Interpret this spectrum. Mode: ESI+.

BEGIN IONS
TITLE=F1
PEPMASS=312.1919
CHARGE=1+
70.0649 100 C4H8N+
213.1236 79 C10H17N2O3+ (C5H9NO lost)
72.0804 19 C4H10N+
165.0555 16
214.1273 12
116.0702 12 C5H10NO2+
136.0759 11
169.1342 10 C9H17N2O+
84.0441 9
197.1283 7 C10H17N2O2+
110.0716 6
91.0539 5
55.0543 5
84.0804 5
71.0675 4
123.0443 4
98.0616 4
95.0495 3
126.0554 3
182.0813 3
END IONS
Formula C15H25N3O4, ion [M+H]+. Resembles Val-pro-pro (C(=O)(C(N)C(C)C)N1CCCC1C(=O)N1CCCC1C(=O)O) but not peak for peak; possibly an isomer. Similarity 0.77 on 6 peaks. It comes off at 325 s.

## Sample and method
Organism or sample type: Pseudomonas aeruginosa
Mass spectrometer: timsTOF Pro
Sample: medium: LB medium; strain: isolate CH2706; method: reversed-phase C18 LC-MS, ESI positive, timsTOF Pro; time: grown to OD600 about 2; material: bacterial cell pellet; extract: methanol
Data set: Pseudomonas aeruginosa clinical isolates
